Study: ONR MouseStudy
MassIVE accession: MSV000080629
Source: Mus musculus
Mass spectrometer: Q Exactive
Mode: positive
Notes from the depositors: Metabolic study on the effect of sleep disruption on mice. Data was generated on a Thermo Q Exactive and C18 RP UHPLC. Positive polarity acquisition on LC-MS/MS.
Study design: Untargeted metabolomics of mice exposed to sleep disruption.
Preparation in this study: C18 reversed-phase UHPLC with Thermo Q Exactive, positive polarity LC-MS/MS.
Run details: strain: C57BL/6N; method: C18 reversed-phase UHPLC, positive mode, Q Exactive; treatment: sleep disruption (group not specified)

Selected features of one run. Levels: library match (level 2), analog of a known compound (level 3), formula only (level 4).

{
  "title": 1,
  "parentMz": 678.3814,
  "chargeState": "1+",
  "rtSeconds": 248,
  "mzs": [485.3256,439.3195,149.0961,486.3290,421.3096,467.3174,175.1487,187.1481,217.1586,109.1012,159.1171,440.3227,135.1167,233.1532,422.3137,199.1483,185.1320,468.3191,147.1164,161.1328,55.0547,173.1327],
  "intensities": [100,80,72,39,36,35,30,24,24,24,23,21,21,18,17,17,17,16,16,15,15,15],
  "annotation": ["C30H45O5+","C29H43O3+","C10H13O+","","C29H41O2+","C30H43O4+","C13H19+","C14H19+","C15H21O+","C8H13+","C12H15+","","C10H15+","C15H21O2+","","C15H19+","C14H17+","","C11H15+","C12H17+","C4H7+","C13H17+"]
}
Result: Composition C36H56NO11+; not identified further.

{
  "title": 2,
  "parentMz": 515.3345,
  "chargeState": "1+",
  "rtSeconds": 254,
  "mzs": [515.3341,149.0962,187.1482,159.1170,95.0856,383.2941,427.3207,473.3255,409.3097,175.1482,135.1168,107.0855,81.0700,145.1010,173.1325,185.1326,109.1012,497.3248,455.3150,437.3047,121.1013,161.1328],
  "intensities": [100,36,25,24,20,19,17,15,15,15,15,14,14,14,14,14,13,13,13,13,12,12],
  "annotation": ["C31H47O6+ precursor","C10H13O+","C14H19+","C12H15+","C7H11+","C26H39O2+","C28H43O3+ (C3H4O3 lost)","C29H45O5+ (C2H2O lost)","C28H41O2+","C13H19+","C10H15+","C8H11+","C6H9+","C11H13+","C13H17+","C14H17+","C8H13+","C31H45O5+ (H2O lost)","C29H43O4+ (C2H4O2 lost)","C29H41O3+ (C2H6O3 lost)","","C12H17+"]
}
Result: Formula only (level 4): C31H46O6, [M+H]+.

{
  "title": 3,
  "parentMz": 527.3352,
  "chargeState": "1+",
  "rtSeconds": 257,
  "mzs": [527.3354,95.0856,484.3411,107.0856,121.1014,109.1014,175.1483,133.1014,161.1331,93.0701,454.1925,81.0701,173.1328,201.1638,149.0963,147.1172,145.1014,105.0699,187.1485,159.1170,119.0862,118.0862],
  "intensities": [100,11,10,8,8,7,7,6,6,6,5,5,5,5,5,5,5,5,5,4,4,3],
  "annotation": ["C30H48NaO6+ precursor","C7H11+","","C8H11+","","C8H13+","C13H19+","","C12H17+","C7H9+","","C6H9+","C13H17+","C15H21+","C10H13O+","C11H15+","C11H13+","C8H9+","C14H19+","C12H15+","C9H11+",""]
}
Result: C30H48NaO6+; most likely C30H48O6 as [M+Na]+. No structure assigned.

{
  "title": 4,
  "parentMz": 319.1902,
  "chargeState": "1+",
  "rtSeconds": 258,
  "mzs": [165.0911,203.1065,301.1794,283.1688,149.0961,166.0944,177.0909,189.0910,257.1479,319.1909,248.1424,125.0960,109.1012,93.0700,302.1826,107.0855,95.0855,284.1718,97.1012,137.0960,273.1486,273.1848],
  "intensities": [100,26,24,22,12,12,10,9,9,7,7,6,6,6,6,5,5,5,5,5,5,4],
  "annotation": ["C10H13O2+","C13H15O2+","C19H25O3+ (H2O lost)","C19H23O2+ (2 H2O lost)","C10H13O+","","C11H13O2+","C12H13O2+","","C19H27O4+ precursor","","C8H13O+","C8H13+","C7H9+","","C8H11+","C7H11+","","C7H13+","C9H13O+","C17H21O3+ (C2H6O lost)","C18H25O2+ (CH2O2 lost)"]
}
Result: Composition C19H27O4+; not identified further.

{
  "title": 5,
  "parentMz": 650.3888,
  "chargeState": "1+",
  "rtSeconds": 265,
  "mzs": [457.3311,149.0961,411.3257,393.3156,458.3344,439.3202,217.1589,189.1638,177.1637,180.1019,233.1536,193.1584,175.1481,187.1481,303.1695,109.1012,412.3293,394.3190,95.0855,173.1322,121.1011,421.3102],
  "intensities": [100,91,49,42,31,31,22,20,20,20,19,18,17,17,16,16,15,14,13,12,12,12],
  "annotation": ["C29H45O4+","C10H13O+","C28H43O2+","C28H41O+","","C29H43O3+","C15H21O+","C14H21+","C13H21+","C10H14NO2+","C15H21O2+","C13H21O+","C13H19+","C14H19+","","C8H13+","","","C7H11+","C13H17+","","C29H41O2+"]
}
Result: Composition C35H56NO10+; not identified further.

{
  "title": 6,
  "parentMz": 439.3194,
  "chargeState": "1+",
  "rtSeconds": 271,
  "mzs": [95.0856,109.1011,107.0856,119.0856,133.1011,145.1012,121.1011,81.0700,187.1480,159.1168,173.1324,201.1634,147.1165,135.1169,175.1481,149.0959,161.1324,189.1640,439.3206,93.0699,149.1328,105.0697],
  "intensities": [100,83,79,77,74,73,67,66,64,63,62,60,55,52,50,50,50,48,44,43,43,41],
  "annotation": ["C7H11+","C8H13+","C8H11+","C9H11+","","C11H13+","","C6H9+","C14H19+","C12H15+","C13H17+","C15H21+","C11H15+","C10H15+","C13H19+","C10H13O+","C12H17+","C14H21+","C29H43O3+ precursor","C7H9+","C11H17+","C8H9+"]
}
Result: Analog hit: enoxolone | CC1(C(=O)O)CCC2(C)CCC3(C)C(=CC(=O)C4C5(C)CCC(O)C(C)(C)C5CCC43C)C2C1 | [M+H-H2O]+ | delta -14.0157 | -CH2. That gives C29H43O3+. The link is tentative.

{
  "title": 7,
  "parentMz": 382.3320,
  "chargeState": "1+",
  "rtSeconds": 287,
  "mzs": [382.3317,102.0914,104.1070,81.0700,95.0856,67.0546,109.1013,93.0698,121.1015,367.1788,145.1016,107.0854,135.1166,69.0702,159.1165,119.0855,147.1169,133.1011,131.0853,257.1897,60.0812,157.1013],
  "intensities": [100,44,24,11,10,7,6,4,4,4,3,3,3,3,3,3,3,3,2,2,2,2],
  "annotation": ["C23H44NO3+ precursor","C5H12NO+","C5H14NO+","C6H9+","C7H11+","C5H7+","C8H13+","C7H9+","","","C11H13+","C8H11+","C10H15+","C5H9+","C12H15+","C9H11+","C11H15+","","C10H11+","","C3H10N+","C12H13+"]
}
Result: Composition C23H44NO3+; not identified further. Likely class: Fatty Acyls.

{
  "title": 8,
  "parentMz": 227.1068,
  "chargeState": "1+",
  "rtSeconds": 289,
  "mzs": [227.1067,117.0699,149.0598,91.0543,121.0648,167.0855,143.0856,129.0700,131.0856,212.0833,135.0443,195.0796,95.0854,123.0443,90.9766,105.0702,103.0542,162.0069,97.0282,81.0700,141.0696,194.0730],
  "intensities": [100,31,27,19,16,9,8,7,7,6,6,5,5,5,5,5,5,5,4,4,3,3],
  "annotation": ["C15H15O2+ precursor","C9H9+","C9H9O2+ (C6H6 lost)","C7H7+","C8H9O+","C13H11+ (C2H4O2 lost)","C11H11+ (C4H4O2 lost)","C10H9+ (C5H6O2 lost)","C10H11+ (C5H4O2 lost)","C14H12O2+•","C8H7O2+ (C7H8 lost)","C14H11O+ (CH4O lost)","C7H11+","C7H7O2+","","C8H9+","C8H7+","","C5H5O2+","C6H9+","C11H9+ (C4H6O2 lost)","C14H10O+•"]
}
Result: Composition C15H15O2+; not identified further.

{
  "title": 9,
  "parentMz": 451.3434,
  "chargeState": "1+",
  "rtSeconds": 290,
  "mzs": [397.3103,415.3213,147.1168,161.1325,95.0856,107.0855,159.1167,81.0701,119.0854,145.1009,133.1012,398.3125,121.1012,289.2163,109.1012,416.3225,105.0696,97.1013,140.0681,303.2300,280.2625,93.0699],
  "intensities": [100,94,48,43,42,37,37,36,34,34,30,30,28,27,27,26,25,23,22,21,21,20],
  "annotation": ["C27H41O2+ (3 H2O lost)","C27H43O3+ (2 H2O lost)","C11H15+","C12H17+","C7H11+","C8H11+","C12H15+","C6H9+","C9H11+","C11H13+","","","","C19H29O2+","C8H13+","","C8H9+","C7H13+","","C20H31O2+","","C7H9+"]
}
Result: C27H46O5, [M+H]+: trihydroxycholestanoic acid or an isomer (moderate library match). CC(CCCC(C)C1CCC2C3C(O)CC4CC(O)CCC4(C)C3CC(O)C12C)C(=O)O. Compound class: Steroids and steroid derivatives.

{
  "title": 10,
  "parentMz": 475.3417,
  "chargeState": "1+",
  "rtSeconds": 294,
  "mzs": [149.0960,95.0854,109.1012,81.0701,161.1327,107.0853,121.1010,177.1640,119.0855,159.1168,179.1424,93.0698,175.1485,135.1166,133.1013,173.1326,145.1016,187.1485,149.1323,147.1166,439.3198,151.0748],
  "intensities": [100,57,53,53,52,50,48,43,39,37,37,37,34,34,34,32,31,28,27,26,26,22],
  "annotation": ["C10H13O+","C7H11+","C8H13+","C6H9+","C12H17+","C8H11+","","","C9H11+","C12H15+","","C7H9+","C13H19+","C10H15+","","C13H17+","C11H13+","C14H19+","C11H17+","C11H15+","","C9H11O2+"]
}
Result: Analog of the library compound (CC(C(O)C=CC(C)(C)O)C1CCC2(C)C3C(=O)C=C4C(CCC(O)C4(C)C)C3(C)CCC12C); mass difference +1.9793, +O -CH2. So [M+H]+ of C29H46O5. The formula is firmer than the structure.

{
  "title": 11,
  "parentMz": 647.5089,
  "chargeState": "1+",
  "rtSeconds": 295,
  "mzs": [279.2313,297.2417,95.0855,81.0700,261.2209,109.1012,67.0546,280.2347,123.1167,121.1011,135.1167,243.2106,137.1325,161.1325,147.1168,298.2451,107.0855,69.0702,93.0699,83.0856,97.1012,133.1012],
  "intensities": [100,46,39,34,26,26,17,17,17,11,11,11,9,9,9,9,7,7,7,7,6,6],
  "annotation": ["C18H31O2+","C18H33O3+","C7H11+","C6H9+","C18H29O+","C8H13+","C5H7+","","C9H15+","","C10H15+","C18H27+","C10H17+","C12H17+","C11H15+","","C8H11+","C5H9+","C7H9+","C6H11+","C7H13+",""]
}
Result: Composition C36H71O9+; not identified further. Another ion of the same compound would help confirm this.

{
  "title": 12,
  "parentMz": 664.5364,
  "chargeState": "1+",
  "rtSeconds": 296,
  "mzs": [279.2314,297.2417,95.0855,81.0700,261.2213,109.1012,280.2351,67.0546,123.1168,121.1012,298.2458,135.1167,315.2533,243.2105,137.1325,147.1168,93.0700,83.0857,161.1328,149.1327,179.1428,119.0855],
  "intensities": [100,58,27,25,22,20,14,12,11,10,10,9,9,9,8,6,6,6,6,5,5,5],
  "annotation": ["C18H31O2+","C18H33O3+","C7H11+","C6H9+","C18H29O+","C8H13+","","C5H7+","C9H15+","","","C10H15+","C18H35O4+","C18H27+","C10H17+","C11H15+","C7H9+","C6H11+","C12H17+","C11H17+","C12H19O+","C9H11+"]
}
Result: C36H74NO9+; most likely C36H70O9 as [M+NH4]+. No structure assigned. Likely class: Fatty Acyls.
